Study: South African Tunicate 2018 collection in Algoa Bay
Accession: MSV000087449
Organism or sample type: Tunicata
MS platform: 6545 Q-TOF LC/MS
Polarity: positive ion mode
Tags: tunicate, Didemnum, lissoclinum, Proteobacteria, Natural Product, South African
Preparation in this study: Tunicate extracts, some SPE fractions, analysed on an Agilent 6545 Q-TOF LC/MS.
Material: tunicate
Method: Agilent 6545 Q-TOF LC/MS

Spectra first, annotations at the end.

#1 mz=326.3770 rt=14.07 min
strong (>30%): 186.2217 [C12H28N+] 81.0683 58.0676
medium (5-30%): 187.2212 184.2068 [C12H26N+] 109.0990 62.0589 57.0690 [C4H9+]
#2 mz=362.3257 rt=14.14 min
strong (>30%): 88.0759 [C4H10NO+] 70.0650 [C4H8N+] 57.0697 [C4H9+]
medium (5-30%): 300.2917 212.2375 [C14H30N+] 132.1003 85.0990 84.0805 [C5H10N+] 58.0742 58.0654 [C3H8N+]
#3 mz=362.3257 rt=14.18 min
strong (>30%): 88.0753 [C4H10NO+] 70.0652 [C4H8N+]
medium (5-30%): 300.2894 [C18H38NO2+] 256.2588 132.1030 114.0928 88.0200 84.0791 57.0692 [C4H9+] 55.0524
#4 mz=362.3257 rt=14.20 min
strong (>30%): 300.2890 [C18H38NO2+] 132.1010 [C6H14NO2+] 102.0901 88.0755 [C4H10NO+] 70.0653 [C4H8N+] 58.0712
medium (5-30%): 344.3141 [C20H42NO3+] 301.2941 86.1034 57.0709
#5 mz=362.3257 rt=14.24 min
strong (>30%): 301.2962 300.2898 [C18H38NO2+] 132.1004 102.0905 [C5H12NO+] 88.0753 [C4H10NO+] 86.0358 70.0658 [C4H8N+] 69.0690 [C5H9+] 57.0710 55.0548 [C4H7+]
#6 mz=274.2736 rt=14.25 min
strong (>30%): 274.2735 [C16H36NO2+ precursor]
medium (5-30%): 256.2634 [C16H34NO+] 213.2384 212.2374 [C14H30N+] 106.0848 102.0907 [C5H12NO+]
weak (<5%): 257.2656 230.2490 88.0750 [C4H10NO+] 58.0649 [C3H8N+]
#7 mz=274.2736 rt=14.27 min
strong (>30%): 57.0697 [C4H9+] 55.0532 [C4H7+]
medium (5-30%): 242.0792 70.0657 [C4H8N+]
#8 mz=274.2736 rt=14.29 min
strong (>30%): 88.0748 [C4H10NO+] 70.0648 [C4H8N+] 60.0447 [C2H6NO+] 58.0723 57.0698 [C4H9+]
medium (5-30%): 134.0924 114.1266 106.0856 [C4H12NO2+]
#9 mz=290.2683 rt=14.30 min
strong (>30%): 264.1703 242.2459 119.0906 88.0754 [C4H10NO+] 58.0649 [C3H8N+] 57.0705 [C4H9+] 56.0488 [C3H6N+]
medium (5-30%): 165.0247 118.0866 [C5H12NO2+] 89.0796
#10 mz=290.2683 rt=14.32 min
strong (>30%): 118.0851 88.0757 [C4H10NO+] 74.0590 [C3H8NO+] 56.0495 [C3H6N+]
medium (5-30%): 176.1419 146.0224 90.0820 69.0699 [C5H9+] 58.0650 [C3H8N+] 57.0704 [C4H9+]
#11 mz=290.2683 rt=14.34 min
strong (>30%): 88.0751 [C4H10NO+]
medium (5-30%): 149.0222 131.0849 93.0347 71.0841 70.0645 [C4H8N+] 60.0444 [C2H6NO+] 57.0692 [C4H9+] 57.0476 56.0494 [C3H6N+]
#12 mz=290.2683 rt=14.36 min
strong (>30%): 88.0758 [C4H10NO+] 74.0607 [C3H8NO+] 70.0648 [C4H8N+] 58.0656 [C3H8N+] 56.0496 [C3H6N+]
medium (5-30%): 232.1147 57.0688 55.0536 [C4H7+]
#13 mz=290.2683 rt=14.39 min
strong (>30%): 88.0756 [C4H10NO+] 74.0586 57.0690 [C4H9+]
medium (5-30%): 160.1178 93.0696 [C7H9+] 91.0532 [C7H7+] 90.0538 58.0645 [C3H8N+] 56.0498 [C3H6N+] 55.0549 [C4H7+]
#14 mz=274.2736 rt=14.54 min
strong (>30%): 70.0650 [C4H8N+] 69.0686 57.0696 [C4H9+]
medium (5-30%): 218.0909 146.0732 112.0844 106.0855 [C4H12NO2+] 88.9530 88.0748 [C4H10NO+]
weak (<5%): 81.0494
#15 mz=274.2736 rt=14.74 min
strong (>30%): 111.8907 100.9177 70.0655 58.0647 57.0693 [C4H9+] 55.0549 [C4H7+]
medium (5-30%): 132.0914 105.0715 102.0922 88.0750
#16 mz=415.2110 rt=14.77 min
strong (>30%): 119.0857 [C9H11+]
medium (5-30%): 250.8497 180.9321 179.0617 152.8891 120.0895 97.0630 93.0713 91.0527 57.0323
#17 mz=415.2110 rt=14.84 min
strong (>30%): 119.0852 [C9H11+] 92.0578 91.0543 [C7H7+]
medium (5-30%): 231.0681 178.8469 117.0688 107.0860 [C8H11+] 104.0624 [C8H8+•] 103.0513 79.0535 [C6H7+]
#18 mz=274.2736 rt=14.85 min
strong (>30%): 156.8851 107.0854 [C8H11+] 102.9453 71.0858 [C5H11+] 70.0654 [C4H8N+] 57.0694 [C4H9+]
medium (5-30%): 201.0909 157.0983 145.0637 134.0954
#19 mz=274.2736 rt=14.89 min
strong (>30%): 57.0698 [C4H9+]
medium (5-30%): 262.0901 233.1111 184.8760 156.8882 128.8721 109.8764 70.0653 [C4H8N+]

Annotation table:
1 (326.3770): The ion is C22H48N+. Likely class: Organonitrogen compounds. Estimated probability 0.98.
2 (362.3257): The ion is C20H44NO4+. Estimated probability 1.00.
Chance of each structure: CCCCCCCCCCCCN(CCOCCO)CCOCCO as [M+H]+ (22%); CCCCCCCCCCCC[N+](CCO)(CCO)CCOCCO as [M]+ (in silico) (7%); other (71%)
3 (362.3257): The ion is C20H44NO4+.
4 (362.3257): The ion is C20H44NO4+. Estimated probability 1.00.
Chance of each structure: CCCCCCCCCCCCN(CCOCCO)CCOCCO as [M+H]+ (22%); CCCCCCCCCCCC[N+](CCO)(CCO)CCOCCO as [M]+ (in silico) (7%); other (71%)
5 (362.3257): The ion is C20H44NO4+.
Chance of each structure: CCCCCCCCCCCCN(CCOCCO)CCOCCO as [M+H]+ (22%); CCCCCCCCCCCC[N+](CCO)(CCO)CCOCCO as [M]+ (in silico) (7%); other (71%)
6 (274.2736): The ion is C16H36NO2+. Estimated probability 1.00.
Chance of each structure for C16H32O2 [M+NH4]+: Palmitic acid, CCCCCCCCCCCCCCCC(=O)O (11%); other (89%)
7 (274.2736): C16H36NO2+; most likely C16H35NO2 as [M+H]+. No structure assigned.
Chance of each structure for C16H35NO2 [M+H]+: Lauryldiethanolamine, CCCCCCCCCCCCN(CCO)CCO (32%); other (68%)
8 (274.2736): The ion is C16H36NO2+. Estimated probability 0.99.
Chance of each structure: Lauryldiethanolamine, CCCCCCCCCCCCN(CCO)CCO as [M+H]+ (16%); 2-[2-ethyldecyl(2-hydroxyethyl)amino]ethanol, CCCCCCCCC(CC)CN(CCO)CCO as [M+H]+ (5%); Palmitic acid, CCCCCCCCCCCCCCCC(=O)O as [M+NH4]+ (4%); other (75%)
9 (290.2683): The ion is C16H36NO3+. Likely class: Organonitrogen compounds. Estimated probability 0.97.
Chance of each structure for C16H36NO3 [M]+: dodecyl-hydroxy-bis(2-hydroxyethyl)azanium, CCCCCCCCCCCC[N+](O)(CCO)CCO (30%); other (70%)
10 (290.2683): The ion is C16H36NO3+. Likely class: Organonitrogen compounds.
Chance of each structure for C16H35NO3 [M+H]+: N,N-bis(2-hydroxyethyl)dodecan-1-amine oxide, CCCCCCCCCCCC[N+]([O-])(CCO)CCO (38%); other (62%)
11 (290.2683): The ion is C16H36NO3+. Likely class: Organonitrogen compounds.
Chance of each structure for C16H36NO3 [M]+: dodecyl-hydroxy-bis(2-hydroxyethyl)azanium, CCCCCCCCCCCC[N+](O)(CCO)CCO (30%); other (70%)
12 (290.2683): The ion is C16H36NO3+. Estimated probability 1.00.
13 (290.2683): The ion is C16H36NO3+. Likely class: Organonitrogen compounds.
Chance of each structure for C16H36NO3 [M]+: dodecyl-hydroxy-bis(2-hydroxyethyl)azanium, CCCCCCCCCCCC[N+](O)(CCO)CCO (30%); other (70%)
14 (274.2736): C16H36NO2+; most likely C16H35NO2 as [M+H]+. No structure assigned.
Chance of each structure: Lauryldiethanolamine, CCCCCCCCCCCCN(CCO)CCO as [M+H]+ (44%); Palmitic acid, CCCCCCCCCCCCCCCC(=O)O as [M+NH4]+ (9%); Methyl pentadecanoate, CCCCCCCCCCCCCCC(=O)OC as [M+NH4]+ (3%); other (44%)
15 (274.2736): The ion is C16H36NO2+.
16 (415.2110): The ion is C24H31O6+. Estimated probability 0.92.
17 (415.2110): The ion is C24H31O6+. Estimated probability 0.95.
Chance of each structure: Schizandrin, COc1cc2c(c(OC)c1OC)-c1c(cc(OC)c(OC)c1OC)CC(C)(O)C(C)C2 as [M+H-H2O]+ (17%); CCc1ccc(C2OC3COC(c4ccc(CC)cc4)OC3C(C(O)CO)O2)cc1 as [M+H]+ (8%); other (75%)
18 (274.2736): C16H36NO2+; most likely C16H35NO2 as [M+H]+. No structure assigned. Likely class: Fatty Acyls.
Chance of each structure: Lauryldiethanolamine, CCCCCCCCCCCCN(CCO)CCO as [M+H]+ (44%); Palmitic acid, CCCCCCCCCCCCCCCC(=O)O as [M+NH4]+ (12%); Ethyl myristate, CCCCCCCCCCCCCC(=O)OCC as [M+NH4]+ (4%); other (40%)
19 (274.2736): The ion is C16H36NO2+. Estimated probability 0.99.
Chance of each structure for C16H32O2 [M+NH4]+: Octyl octanoate, CCCCCCCCOC(=O)CCCCCCC (27%); octyl 6-methylheptanoate, CCCCCCCCOC(=O)CCCCC(C)C (4%); other (69%)
